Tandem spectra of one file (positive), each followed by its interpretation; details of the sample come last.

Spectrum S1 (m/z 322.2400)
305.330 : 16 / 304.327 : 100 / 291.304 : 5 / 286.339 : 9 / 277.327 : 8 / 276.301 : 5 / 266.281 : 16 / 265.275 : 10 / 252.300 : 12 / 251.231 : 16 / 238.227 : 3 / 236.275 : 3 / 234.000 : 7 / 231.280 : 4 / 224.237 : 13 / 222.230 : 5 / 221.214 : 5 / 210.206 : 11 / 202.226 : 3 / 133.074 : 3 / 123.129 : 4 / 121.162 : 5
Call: Unknown. Retention time: 11.3 min.

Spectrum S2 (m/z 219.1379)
219.138 : 100 (C14H19O2+ (precursor)) / 201.127 : 12 (C14H17O+) / 191.107 : 20 (C12H15O2+) / 191.070 : 3 / 177.127 : 2 (C12H17O+) / 177.091 : 3 (C11H13O2+) / 175.112 : 4 (C12H15O+) / 173.096 : 16 (C12H13O+) / 163.148 : 2 (C12H19+) / 163.075 : 4 (C10H11O2+) / 162.128 : 2 / 149.133 : 2 (C11H17+) / 149.096 : 4 (C10H13O+) / 149.060 : 42 (C9H9O2+) / 147.081 : 4 (C10H11O+) / 145.101 : 2 (C11H13+) / 145.065 : 4 (C10H9O+) / 135.117 : 2 (C10H15+) / 135.081 : 16 (C9H11O+) / 121.028 : 5 (C7H5O2+) / 107.049 : 4 (C7H7O+) / 97.065 : 2 (C6H9O+)
Call: The ion is C14H19O2+. Retention time: 11.6 min.

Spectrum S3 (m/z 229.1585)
229.158 : 100 (C16H21O+ (precursor)) / 214.134 : 1 / 201.127 : 29 (C14H17O+) / 201.092 : 1 / 200.119 : 5 (C14H16O+•) / 187.112 : 14 (C13H15O+) / 186.103 : 1 / 173.131 : 1 / 173.096 : 14 (C12H13O+) / 172.088 : 1 / 169.133 : 1 / 159.080 : 14 (C11H11O+) / 149.096 : 1 / 145.065 : 2 (C10H9O+) / 135.080 : 4 (C9H11O+) / 107.086 : 2 (C8H11+) / 107.049 : 1 / 105.034 : 1
Call: The ion is C16H21O+. Retention time: 10.3 min.

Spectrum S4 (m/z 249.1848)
249.184 : 100 (C16H25O2+ (precursor)) / 231.174 : 14 (C16H23O+) / 231.138 : 10 / 207.102 : 6 / 203.143 : 11 (C14H19O+) / 193.122 : 28 (C12H17O2+) / 189.127 : 10 (C13H17O+) / 179.106 : 14 (C11H15O2+) / 179.070 : 7 / 177.127 : 7 (C12H17O+) / 175.112 : 33 (C12H15O+) / 165.091 : 9 (C10H13O2+) / 163.112 : 13 (C11H15O+) / 161.096 : 10 (C11H13O+) / 151.075 : 35 (C9H11O2+) / 149.096 : 19 (C10H13O+) / 149.060 : 14 (C9H9O2+) / 147.080 : 18 (C10H11O+) / 135.080 : 51 (C9H11O+) / 133.065 : 6 (C9H9O+) / 109.101 : 14 (C8H13+) / 107.049 : 8 (C7H7O+)
Call: Likely formula C16H24O2 ([M+H]+, ion C16H25O2+). Retention time: 11.4 min.

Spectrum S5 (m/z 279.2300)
279.232 : 100 (C18H31O2+ (precursor)) / 261.221 : 17 (C18H29O+) / 223.122 : 6 / 222.120 : 5 / 221.190 : 6 (C15H25O+) / 219.174 : 8 (C15H23O+) / 203.179 : 6 (C15H23+) / 193.158 : 10 (C13H21O+) / 191.143 : 5 (C13H19O+) / 177.127 : 6 (C12H17O+) / 151.148 : 7 (C11H19+) / 151.112 : 9 (C10H15O+) / 149.132 : 8 (C11H17+) / 149.060 : 12 / 139.112 : 10 (C9H15O+) / 137.096 : 37 (C9H13O+) / 135.117 : 7 (C10H15+) / 123.117 : 8 (C9H15+) / 121.101 : 10 (C9H13+) / 111.080 : 6 (C7H11O+) / 109.101 : 12 (C8H13+) / 95.086 : 7 (C7H11+)
Call: The ion is C18H31O2+. Retention time: 10.9 min.

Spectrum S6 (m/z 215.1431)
215.143 : 100 (C15H19O+ (precursor)) / 187.112 : 18 (C13H15O+) / 187.075 : 2 / 186.103 : 1 / 173.132 : 1 / 173.096 : 3 (C12H13O+) / 172.088 : 1 / 159.117 : 1 (C12H15+) / 159.080 : 7 (C11H11O+) / 158.073 : 1 / 145.065 : 3 (C10H9O+) / 135.080 : 1 (C9H11O+) / 131.085 : 1 / 93.070 : 1 (C7H9+)
Call: The ion is C15H19O+. Retention time: 10.3 min.

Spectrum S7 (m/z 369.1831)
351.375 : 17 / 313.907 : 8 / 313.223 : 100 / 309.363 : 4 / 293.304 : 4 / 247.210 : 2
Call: Unassigned. Retention time: 11.3 min.

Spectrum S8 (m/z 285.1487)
285.148 : 44 (C18H21O3+ (precursor)) / 267.138 : 4 / 258.136 : 3 / 163.075 : 100 (C10H11O2+) / 149.060 : 9 (C9H9O2+) / 138.128 : 3 / 135.080 : 33 (C9H11O+) / 135.044 : 17 (C8H7O2+) / 107.049 : 7 (C7H7O+)
Call: Best ion formula, uncertain: C18H21O3+. Retention time: 10.9 min.

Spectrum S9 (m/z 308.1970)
308.197 : 100 (C16H26N3O3+ (precursor)) / 291.170 : 2 (C16H23N2O3+) / 290.186 : 3 (C16H24N3O2+) / 225.123 : 2 / 224.139 : 32 (C11H18N3O2+) / 207.113 : 51 (C11H15N2O2+) / 102.091 : 4 (C5H12NO+)
Call: Likely formula C16H25N3O3 ([M+H]+, ion C16H26N3O3+). Retention time: 11.2 min.

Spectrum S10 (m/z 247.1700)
247.169 : 100 (C16H23O2+ (precursor)) / 229.158 : 19 (C16H21O+) / 219.174 : 4 (C15H23O+) / 219.138 : 3 (C14H19O2+) / 203.143 : 2 (C14H19O+) / 201.127 : 5 (C14H17O+) / 191.143 : 3 (C13H19O+) / 191.107 : 23 (C12H15O2+) / 189.127 : 7 (C13H17O+) / 187.112 : 4 (C13H15O+) / 177.091 : 11 (C11H13O2+) / 175.112 : 5 (C12H15O+) / 173.096 : 3 (C12H13O+) / 163.112 : 4 (C11H15O+) / 163.075 : 3 (C10H11O2+) / 161.096 : 2 (C11H13O+) / 159.080 : 2 (C11H11O+) / 149.096 : 16 (C10H13O+) / 149.060 : 12 (C9H9O2+) / 147.080 : 2 (C10H11O+) / 135.080 : 17 (C9H11O+) / 125.096 : 3 (C8H13O+)
Call: The ion is C16H23O2+. Retention time: 10.2 min.

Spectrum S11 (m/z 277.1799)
277.180 : 97 (C17H25O3+ (precursor)) / 259.169 : 4 / 231.174 : 3 / 221.117 : 100 (C13H17O3+) / 193.122 : 5 (C12H17O2+) / 165.055 : 17 (C9H9O3+) / 155.107 : 9 (C9H15O2+) / 127.112 : 3 / 109.101 : 9 (C8H13+)
Call: The ion is C17H25O3+. Retention time: 10.8 min.

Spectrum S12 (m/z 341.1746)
323.164 : 4 / 281.153 : 3 / 219.101 : 100 (C13H15O3+) / 191.107 : 67 (C12H15O2+) / 177.091 : 44 (C11H13O2+) / 165.091 : 2 / 149.060 : 38 (C9H9O2+) / 121.028 : 3
Call: The ion is C21H25O4+. Likely class: Organooxygen compounds. Retention time: 11.3 min.

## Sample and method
Sample origin: Homo sapiens
Acquired on: LTQ Orbitrap Velos
Run details: treatment: icMERS-CoV infection; time: 24 h; material: primary human airway epithelial cells; method: lipidomics LC-MS/MS positive mode, HSS T3 column, LTQ Orbitrap Velos
Dataset: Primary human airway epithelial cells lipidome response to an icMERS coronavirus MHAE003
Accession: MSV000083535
